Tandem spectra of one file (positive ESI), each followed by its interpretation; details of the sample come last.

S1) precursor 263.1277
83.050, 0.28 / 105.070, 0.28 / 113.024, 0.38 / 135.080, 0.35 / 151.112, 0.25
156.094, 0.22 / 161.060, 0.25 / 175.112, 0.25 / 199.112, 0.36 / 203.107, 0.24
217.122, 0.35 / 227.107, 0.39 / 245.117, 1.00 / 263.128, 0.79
Ion C15H19O4+, likely [M+H]+ of C15H18O4; structure open. Collision energy 27.5.
Peaks: m/z 263.128 precursor | m/z 245.117 C15H17O3+ (H2O lost) | m/z 227.107 C15H15O2+ (2 H2O lost) | m/z 217.122 C14H17O2+ (CH2O2 lost) | m/z 203.107 C13H15O2+ (C2H4O2 lost) | m/z 199.112 C14H15O+ (CH2O2 + H2O lost) | m/z 175.112 C12H15O+ (C3H4O3 lost) | m/z 161.060 C10H9O2+ (C5H10O2 lost) | m/z 156.094 C12H12+• | m/z 151.112 C10H15O+ (C5H4O3 lost) | m/z 135.080 C9H11O+ (C6H8O3 lost) | m/z 113.024 C5H5O3+ (C10H14O lost) | m/z 105.070 C8H9+ (C7H10O4 lost) | m/z 83.050 C5H7O+ (C10H12O3 lost)
Ranked candidates for C15H18O4 [M+H]+: 7% CC1=CC(=O)OC1=CC1(O)C(C)=CC(=O)CC1(C)C | 3% CC(C#CC1(O)C(C)=CC(=O)CC1(C)C)=CC(=O)O | 90% not listed

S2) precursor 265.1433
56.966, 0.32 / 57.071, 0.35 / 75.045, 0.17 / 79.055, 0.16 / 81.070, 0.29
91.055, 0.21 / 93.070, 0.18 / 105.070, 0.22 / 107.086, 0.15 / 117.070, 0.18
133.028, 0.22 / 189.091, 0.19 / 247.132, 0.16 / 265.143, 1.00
Ion formula C15H21O4+; adduct and structure open. Collision energy 27.5.
Peaks: m/z 265.143 precursor | m/z 247.132 C15H19O3+ (H2O lost) | m/z 189.091 C12H13O2+ (C3H8O2 lost) | m/z 133.028 C8H5O2+ (C7H16O2 lost) | m/z 117.070 C9H9+ (C6H12O4 lost) | m/z 107.086 C8H11+ (C7H10O4 lost) | m/z 105.070 C8H9+ (C7H12O4 lost) | m/z 93.070 C7H9+ (C8H12O4 lost) | m/z 91.055 C7H7+ (C8H14O4 lost) | m/z 81.070 C6H9+ (C9H12O4 lost) | m/z 79.055 C6H7+ (C9H14O4 lost) | m/z 75.045 C3H7O2+ (C12H14O2 lost) | m/z 57.071 C4H9+

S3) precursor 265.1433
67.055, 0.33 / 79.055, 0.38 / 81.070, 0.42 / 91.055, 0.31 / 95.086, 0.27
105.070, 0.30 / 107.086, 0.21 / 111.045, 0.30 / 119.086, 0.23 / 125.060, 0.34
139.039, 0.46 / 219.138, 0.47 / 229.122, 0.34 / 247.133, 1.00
Ion C15H21O4+, likely [M+H]+ of C15H20O4; structure open. Collision energy 27.5.
Peaks: m/z 247.133 C15H19O3+ (H2O lost) | m/z 229.122 C15H17O2+ (2 H2O lost) | m/z 219.138 C14H19O2+ (CH2O2 lost) | m/z 139.039 C7H7O3+ (C8H14O lost) | m/z 125.060 C7H9O2+ (C8H12O2 lost) | m/z 119.086 C9H11+ (C6H10O4 lost) | m/z 111.045 C6H7O2+ (C9H14O2 lost) | m/z 107.086 C8H11+ (C7H10O4 lost) | m/z 105.070 C8H9+ (C7H12O4 lost) | m/z 95.086 C7H11+ (C8H10O4 lost) | m/z 91.055 C7H7+ (C8H14O4 lost) | m/z 81.070 C6H9+ (C9H12O4 lost) | m/z 79.055 C6H7+ (C9H14O4 lost) | m/z 67.055 C5H7+ (C10H14O4 lost)

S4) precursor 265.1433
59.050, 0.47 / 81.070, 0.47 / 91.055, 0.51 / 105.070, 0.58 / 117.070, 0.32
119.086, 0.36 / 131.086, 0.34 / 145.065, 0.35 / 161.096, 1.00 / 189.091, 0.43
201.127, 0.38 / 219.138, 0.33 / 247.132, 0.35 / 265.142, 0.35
Ion formula C15H21O4+; adduct and structure open. Collision energy 27.5.
Peaks: m/z 265.142 precursor | m/z 247.132 C15H19O3+ (H2O lost) | m/z 219.138 C14H19O2+ (CH2O2 lost) | m/z 189.091 C12H13O2+ (C3H8O2 lost) | m/z 161.096 C11H13O+ (C4H8O3 lost) | m/z 145.065 C10H9O+ (C5H12O3 lost) | m/z 131.086 C10H11+ (C5H10O4 lost) | m/z 119.086 C9H11+ (C6H10O4 lost) | m/z 117.070 C9H9+ (C6H12O4 lost) | m/z 105.070 C8H9+ (C7H12O4 lost) | m/z 91.055 C7H7+ (C8H14O4 lost) | m/z 81.070 C6H9+ (C9H12O4 lost) | m/z 59.050 C3H7O+

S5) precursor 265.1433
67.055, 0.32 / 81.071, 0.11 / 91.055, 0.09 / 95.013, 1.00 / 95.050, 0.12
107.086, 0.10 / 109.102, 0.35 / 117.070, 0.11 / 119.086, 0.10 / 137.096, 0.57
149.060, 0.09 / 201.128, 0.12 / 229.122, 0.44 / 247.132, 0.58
Ion formula C15H21O4+; adduct and structure open. Collision energy 27.5.
Peaks: m/z 247.132 C15H19O3+ (H2O lost) | m/z 229.122 C15H17O2+ (2 H2O lost) | m/z 201.128 C14H17O+ (CH2O2 + H2O lost) | m/z 149.060 C9H9O2+ (C6H12O2 lost) | m/z 137.096 C9H13O+ (C6H8O3 lost) | m/z 119.086 C9H11+ (C6H10O4 lost) | m/z 117.070 C9H9+ (C6H12O4 lost) | m/z 109.102 C8H13+ (C7H8O4 lost) | m/z 107.086 C8H11+ (C7H10O4 lost) | m/z 95.050 C6H7O+ (C9H14O3 lost) | m/z 95.013 C5H3O2+ (C10H18O2 lost) | m/z 91.055 C7H7+ (C8H14O4 lost) | m/z 81.071 C6H9+ (C9H12O4 lost) | m/z 67.055 C5H7+ (C10H14O4 lost)

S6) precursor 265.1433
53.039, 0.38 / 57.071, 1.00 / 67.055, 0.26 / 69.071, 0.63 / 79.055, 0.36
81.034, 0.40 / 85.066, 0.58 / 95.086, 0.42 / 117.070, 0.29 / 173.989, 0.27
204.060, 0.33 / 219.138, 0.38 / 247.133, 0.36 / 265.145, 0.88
Ion formula C15H21O4+; adduct and structure open. Collision energy 27.5.
Peaks: m/z 265.145 precursor | m/z 247.133 C15H19O3+ (H2O lost) | m/z 219.138 C14H19O2+ (CH2O2 lost) | m/z 117.070 C9H9+ (C6H12O4 lost) | m/z 95.086 C7H11+ (C8H10O4 lost) | m/z 85.066 C5H9O+ (C10H12O3 lost) | m/z 81.034 C5H5O+ (C10H16O3 lost) | m/z 79.055 C6H7+ (C9H14O4 lost) | m/z 69.071 C5H9+ (C10H12O4 lost) | m/z 67.055 C5H7+ (C10H14O4 lost) | m/z 57.071 C4H9+ | m/z 53.039 C4H5+

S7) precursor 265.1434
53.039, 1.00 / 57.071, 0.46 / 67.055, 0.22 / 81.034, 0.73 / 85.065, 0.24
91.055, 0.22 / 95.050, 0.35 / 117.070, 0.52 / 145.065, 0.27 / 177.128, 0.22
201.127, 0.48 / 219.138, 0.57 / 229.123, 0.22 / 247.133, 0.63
Ion formula C15H21O4+; adduct and structure open. Collision energy 27.5.
Peaks: m/z 247.133 C15H19O3+ (H2O lost) | m/z 229.123 C15H17O2+ (2 H2O lost) | m/z 219.138 C14H19O2+ (CH2O2 lost) | m/z 201.127 C14H17O+ (CH2O2 + H2O lost) | m/z 177.128 C12H17O+ (C3H4O3 lost) | m/z 145.065 C10H9O+ (C5H12O3 lost) | m/z 117.070 C9H9+ (C6H12O4 lost) | m/z 95.050 C6H7O+ (C9H14O3 lost) | m/z 91.055 C7H7+ (C8H14O4 lost) | m/z 85.065 C5H9O+ (C10H12O3 lost) | m/z 81.034 C5H5O+ (C10H16O3 lost) | m/z 67.055 C5H7+ (C10H14O4 lost) | m/z 57.071 C4H9+ | m/z 53.039 C4H5+

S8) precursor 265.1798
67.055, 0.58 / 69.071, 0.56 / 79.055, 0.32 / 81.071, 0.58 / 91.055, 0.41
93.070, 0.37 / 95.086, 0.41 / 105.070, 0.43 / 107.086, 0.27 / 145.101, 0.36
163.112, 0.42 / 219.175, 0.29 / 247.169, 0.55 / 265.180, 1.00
Ion formula C16H25O3+; adduct and structure open. Collision energy 27.5.
Peaks: m/z 265.180 precursor | m/z 247.169 C16H23O2+ (H2O lost) | m/z 219.175 C15H23O+ (CH2O2 lost) | m/z 163.112 C11H15O+ (C5H10O2 lost) | m/z 145.101 C11H13+ (C5H12O3 lost) | m/z 107.086 C8H11+ (C8H14O3 lost) | m/z 105.070 C8H9+ (C8H16O3 lost) | m/z 95.086 C7H11+ (C9H14O3 lost) | m/z 93.070 C7H9+ (C9H16O3 lost) | m/z 91.055 C7H7+ (C9H18O3 lost) | m/z 81.071 C6H9+ (C10H16O3 lost) | m/z 79.055 C6H7+ (C10H18O3 lost) | m/z 69.071 C5H9+ (C11H16O3 lost) | m/z 67.055 C5H7+ (C11H18O3 lost)

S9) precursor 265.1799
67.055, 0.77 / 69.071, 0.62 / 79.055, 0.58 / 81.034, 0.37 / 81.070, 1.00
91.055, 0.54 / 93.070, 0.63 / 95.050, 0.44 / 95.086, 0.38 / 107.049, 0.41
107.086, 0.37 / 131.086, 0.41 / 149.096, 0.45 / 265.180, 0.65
Ion formula C16H25O3+; adduct and structure open. Collision energy 27.5.
Peaks: m/z 265.180 precursor | m/z 149.096 C10H13O+ (C6H12O2 lost) | m/z 131.086 C10H11+ (C6H14O3 lost) | m/z 107.086 C8H11+ (C8H14O3 lost) | m/z 107.049 C7H7O+ (C9H18O2 lost) | m/z 95.086 C7H11+ (C9H14O3 lost) | m/z 95.050 C6H7O+ (C10H18O2 lost) | m/z 93.070 C7H9+ (C9H16O3 lost) | m/z 91.055 C7H7+ (C9H18O3 lost) | m/z 81.070 C6H9+ (C10H16O3 lost) | m/z 81.034 C5H5O+ (C11H20O2 lost) | m/z 79.055 C6H7+ (C10H18O3 lost) | m/z 69.071 C5H9+ (C11H16O3 lost) | m/z 67.055 C5H7+ (C11H18O3 lost)

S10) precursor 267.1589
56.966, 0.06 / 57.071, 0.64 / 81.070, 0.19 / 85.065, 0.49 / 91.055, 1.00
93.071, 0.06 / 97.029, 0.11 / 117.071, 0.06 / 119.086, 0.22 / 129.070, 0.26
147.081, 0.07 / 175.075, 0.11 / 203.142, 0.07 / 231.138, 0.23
Ion formula C15H23O4+; adduct and structure open. Collision energy 27.5.
Peaks: m/z 231.138 C15H19O2+ (2 H2O lost) | m/z 147.081 C10H11O+ (C5H12O3 lost) | m/z 129.070 C10H9+ (C5H14O4 lost) | m/z 119.086 C9H11+ (C6H12O4 lost) | m/z 117.071 C9H9+ (C6H14O4 lost) | m/z 97.029 C5H5O2+ (C10H18O2 lost) | m/z 93.071 C7H9+ (C8H14O4 lost) | m/z 91.055 C7H7+ (C8H16O4 lost) | m/z 85.065 C5H9O+ (C10H14O3 lost) | m/z 81.070 C6H9+ (C9H14O4 lost) | m/z 57.071 C4H9+

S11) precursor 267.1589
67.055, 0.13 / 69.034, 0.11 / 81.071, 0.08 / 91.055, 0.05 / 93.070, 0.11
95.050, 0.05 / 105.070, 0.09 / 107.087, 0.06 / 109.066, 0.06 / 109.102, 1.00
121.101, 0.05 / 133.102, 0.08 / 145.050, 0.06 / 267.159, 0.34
Ion formula C15H23O4+; adduct and structure open. Collision energy 27.5.
Peaks: m/z 267.159 precursor | m/z 145.050 C6H9O4+ (C9H14 lost) | m/z 133.102 C10H13+ (C5H10O4 lost) | m/z 121.101 C9H13+ (C6H10O4 lost) | m/z 109.102 C8H13+ (C7H10O4 lost) | m/z 109.066 C7H9O+ (C8H14O3 lost) | m/z 107.087 C8H11+ (C7H12O4 lost) | m/z 105.070 C8H9+ (C7H14O4 lost) | m/z 95.050 C6H7O+ (C9H16O3 lost) | m/z 93.070 C7H9+ (C8H14O4 lost) | m/z 91.055 C7H7+ (C8H16O4 lost) | m/z 81.071 C6H9+ (C9H14O4 lost) | m/z 69.034 C4H5O+ (C11H18O3 lost) | m/z 67.055 C5H7+

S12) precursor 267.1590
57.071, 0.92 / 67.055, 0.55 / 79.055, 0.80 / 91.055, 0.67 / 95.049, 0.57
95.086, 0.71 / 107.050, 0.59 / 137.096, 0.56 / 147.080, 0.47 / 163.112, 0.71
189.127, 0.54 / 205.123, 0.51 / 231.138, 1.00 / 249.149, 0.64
Ion formula C15H23O4+; adduct and structure open. Collision energy 27.5.
Peaks: m/z 249.149 C15H21O3+ (H2O lost) | m/z 231.138 C15H19O2+ (2 H2O lost) | m/z 205.123 C13H17O2+ (C2H6O2 lost) | m/z 189.127 C13H17O+ (C2H6O3 lost) | m/z 163.112 C11H15O+ (C4H8O3 lost) | m/z 147.080 C10H11O+ (C5H12O3 lost) | m/z 137.096 C9H13O+ (C6H10O3 lost) | m/z 107.050 C7H7O+ (C8H16O3 lost) | m/z 95.086 C7H11+ (C8H12O4 lost) | m/z 95.049 C6H7O+ (C9H16O3 lost) | m/z 91.055 C7H7+ (C8H16O4 lost) | m/z 79.055 C6H7+ (C9H16O4 lost) | m/z 67.055 C5H7+ | m/z 57.071 C4H9+

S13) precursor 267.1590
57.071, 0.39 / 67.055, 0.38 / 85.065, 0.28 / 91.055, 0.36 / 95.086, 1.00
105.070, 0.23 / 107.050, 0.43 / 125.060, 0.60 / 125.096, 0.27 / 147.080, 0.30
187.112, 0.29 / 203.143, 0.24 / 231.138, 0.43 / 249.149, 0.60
Ion formula C15H23O4+; adduct and structure open. Collision energy 27.5.
Peaks: m/z 249.149 C15H21O3+ (H2O lost) | m/z 231.138 C15H19O2+ (2 H2O lost) | m/z 203.143 C14H19O+ (CH2O2 + H2O lost) | m/z 187.112 C13H15O+ (C2H8O3 lost) | m/z 147.080 C10H11O+ (C5H12O3 lost) | m/z 125.096 C8H13O+ (C7H10O3 lost) | m/z 125.060 C7H9O2+ (C8H14O2 lost) | m/z 107.050 C7H7O+ (C8H16O3 lost) | m/z 105.070 C8H9+ (C7H14O4 lost) | m/z 95.086 C7H11+ (C8H12O4 lost) | m/z 91.055 C7H7+ (C8H16O4 lost) | m/z 85.065 C5H9O+ (C10H14O3 lost) | m/z 67.055 C5H7+ | m/z 57.071 C4H9+

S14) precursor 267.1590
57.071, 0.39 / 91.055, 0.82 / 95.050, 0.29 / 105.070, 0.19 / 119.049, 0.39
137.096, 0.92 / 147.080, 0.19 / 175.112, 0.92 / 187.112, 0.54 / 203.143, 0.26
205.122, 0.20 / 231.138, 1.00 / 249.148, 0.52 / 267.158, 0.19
Ion formula C15H23O4+; adduct and structure open. Collision energy 27.5.
Peaks: m/z 267.158 precursor | m/z 249.148 C15H21O3+ (H2O lost) | m/z 231.138 C15H19O2+ (2 H2O lost) | m/z 205.122 C13H17O2+ (C2H6O2 lost) | m/z 203.143 C14H19O+ (CH2O2 + H2O lost) | m/z 187.112 C13H15O+ (C2H8O3 lost) | m/z 175.112 C12H15O+ (C3H8O3 lost) | m/z 147.080 C10H11O+ (C5H12O3 lost) | m/z 137.096 C9H13O+ (C6H10O3 lost) | m/z 119.049 C8H7O+ (C7H16O3 lost) | m/z 105.070 C8H9+ (C7H14O4 lost) | m/z 95.050 C6H7O+ (C9H16O3 lost) | m/z 91.055 C7H7+ (C8H16O4 lost) | m/z 57.071 C4H9+

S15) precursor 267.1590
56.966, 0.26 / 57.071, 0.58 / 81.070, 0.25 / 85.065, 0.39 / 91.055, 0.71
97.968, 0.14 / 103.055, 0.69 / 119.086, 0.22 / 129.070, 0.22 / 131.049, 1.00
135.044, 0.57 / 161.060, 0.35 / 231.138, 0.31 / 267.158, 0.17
Ion formula C15H23O4+; adduct and structure open. Collision energy 27.5.
Peaks: m/z 267.158 precursor | m/z 231.138 C15H19O2+ (2 H2O lost) | m/z 135.044 C8H7O2+ (C7H16O2 lost) | m/z 131.049 C9H7O+ (C6H16O3 lost) | m/z 129.070 C10H9+ (C5H14O4 lost) | m/z 119.086 C9H11+ (C6H12O4 lost) | m/z 103.055 C8H7+ (C7H16O4 lost) | m/z 91.055 C7H7+ (C8H16O4 lost) | m/z 85.065 C5H9O+ (C10H14O3 lost) | m/z 81.070 C6H9+ (C9H14O4 lost) | m/z 57.071 C4H9+

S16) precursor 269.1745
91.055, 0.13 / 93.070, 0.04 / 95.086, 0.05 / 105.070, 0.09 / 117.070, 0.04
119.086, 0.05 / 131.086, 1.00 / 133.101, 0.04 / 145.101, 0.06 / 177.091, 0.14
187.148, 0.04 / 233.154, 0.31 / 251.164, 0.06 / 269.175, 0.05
Ion formula C15H25O4+; adduct and structure open. Collision energy 27.5.
Peaks: m/z 269.175 precursor | m/z 251.164 C15H23O3+ (H2O lost) | m/z 233.154 C15H21O2+ (2 H2O lost) | m/z 187.148 C14H19+ (CH6O4 lost) | m/z 145.101 C11H13+ (C4H12O4 lost) | m/z 133.101 C10H13+ (C5H12O4 lost) | m/z 131.086 C10H11+ (C5H14O4 lost) | m/z 119.086 C9H11+ (C6H14O4 lost) | m/z 117.070 C9H9+ (C6H16O4 lost) | m/z 105.070 C8H9+ (C7H16O4 lost) | m/z 95.086 C7H11+ (C8H14O4 lost) | m/z 91.055 C7H7+ (C8H18O4 lost)

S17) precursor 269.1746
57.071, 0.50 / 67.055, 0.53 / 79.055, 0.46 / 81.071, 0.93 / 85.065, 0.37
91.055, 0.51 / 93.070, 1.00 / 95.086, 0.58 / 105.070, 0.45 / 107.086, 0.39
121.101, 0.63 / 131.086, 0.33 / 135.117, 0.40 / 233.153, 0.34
Ion formula C15H25O4+; adduct and structure open. Collision energy 27.5.
Peaks: m/z 233.153 C15H21O2+ (2 H2O lost) | m/z 135.117 C10H15+ (C5H10O4 lost) | m/z 131.086 C10H11+ (C5H14O4 lost) | m/z 121.101 C9H13+ (C6H12O4 lost) | m/z 107.086 C8H11+ (C7H14O4 lost) | m/z 105.070 C8H9+ (C7H16O4 lost) | m/z 95.086 C7H11+ (C8H14O4 lost) | m/z 93.070 C7H9+ (C8H16O4 lost) | m/z 91.055 C7H7+ (C8H18O4 lost) | m/z 85.065 C5H9O+ (C10H16O3 lost) | m/z 81.071 C6H9+ (C9H16O4 lost) | m/z 79.055 C6H7+ (C9H18O4 lost) | m/z 67.055 C5H7+ | m/z 57.071 C4H9+

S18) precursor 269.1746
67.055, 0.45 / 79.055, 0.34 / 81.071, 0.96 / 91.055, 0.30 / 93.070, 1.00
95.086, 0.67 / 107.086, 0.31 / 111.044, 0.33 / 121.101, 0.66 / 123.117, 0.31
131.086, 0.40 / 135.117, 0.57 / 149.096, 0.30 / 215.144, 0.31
Ion formula C15H25O4+; adduct and structure open. Collision energy 27.5.
Peaks: m/z 215.144 C15H19O+ (3 H2O lost) | m/z 149.096 C10H13O+ (C5H12O3 lost) | m/z 135.117 C10H15+ (C5H10O4 lost) | m/z 131.086 C10H11+ (C5H14O4 lost) | m/z 123.117 C9H15+ (C6H10O4 lost) | m/z 121.101 C9H13+ (C6H12O4 lost) | m/z 111.044 C6H7O2+ (C9H18O2 lost) | m/z 107.086 C8H11+ (C7H14O4 lost) | m/z 95.086 C7H11+ (C8H14O4 lost) | m/z 93.070 C7H9+ (C8H16O4 lost) | m/z 91.055 C7H7+ (C8H18O4 lost) | m/z 81.071 C6H9+ (C9H16O4 lost) | m/z 79.055 C6H7+ (C9H18O4 lost) | m/z 67.055 C5H7+

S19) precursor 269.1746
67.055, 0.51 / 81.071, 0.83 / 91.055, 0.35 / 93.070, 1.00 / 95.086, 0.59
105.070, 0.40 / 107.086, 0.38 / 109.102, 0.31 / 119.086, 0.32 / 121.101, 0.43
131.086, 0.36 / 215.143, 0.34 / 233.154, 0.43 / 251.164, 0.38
Ion formula C15H25O4+; adduct and structure open. Collision energy 27.5.
Peaks: m/z 251.164 C15H23O3+ (H2O lost) | m/z 233.154 C15H21O2+ (2 H2O lost) | m/z 215.143 C15H19O+ (3 H2O lost) | m/z 131.086 C10H11+ (C5H14O4 lost) | m/z 121.101 C9H13+ (C6H12O4 lost) | m/z 119.086 C9H11+ (C6H14O4 lost) | m/z 109.102 C8H13+ (C7H12O4 lost) | m/z 107.086 C8H11+ (C7H14O4 lost) | m/z 105.070 C8H9+ (C7H16O4 lost) | m/z 95.086 C7H11+ (C8H14O4 lost) | m/z 93.070 C7H9+ (C8H16O4 lost) | m/z 91.055 C7H7+ (C8H18O4 lost) | m/z 81.071 C6H9+ (C9H16O4 lost) | m/z 67.055 C5H7+

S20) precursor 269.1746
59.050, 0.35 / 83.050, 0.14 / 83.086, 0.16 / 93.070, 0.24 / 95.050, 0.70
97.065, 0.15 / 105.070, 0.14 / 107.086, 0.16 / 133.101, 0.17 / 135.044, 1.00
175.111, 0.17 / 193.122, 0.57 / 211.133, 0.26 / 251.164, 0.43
Ion formula C15H25O4+; adduct and structure open. Collision energy 27.5.
Peaks: m/z 251.164 C15H23O3+ (H2O lost) | m/z 211.133 C12H19O3+ (C3H6O lost) | m/z 193.122 C12H17O2+ (C3H8O2 lost) | m/z 175.111 C12H15O+ (C3H10O3 lost) | m/z 135.044 C8H7O2+ (C7H18O2 lost) | m/z 133.101 C10H13+ (C5H12O4 lost) | m/z 107.086 C8H11+ (C7H14O4 lost) | m/z 105.070 C8H9+ (C7H16O4 lost) | m/z 97.065 C6H9O+ (C9H16O3 lost) | m/z 95.050 C6H7O+ (C9H18O3 lost) | m/z 93.070 C7H9+ (C8H16O4 lost) | m/z 83.086 C6H11+ (C9H14O4 lost) | m/z 83.050 C5H7O+ (C10H18O3 lost) | m/z 59.050 C3H7O+

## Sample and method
Study organism: Ginkgo biloba
Acquired on: Q Exactive
Data set: Reference metabolome of Ginkgo biloba, several tissues, redundant spectra removed
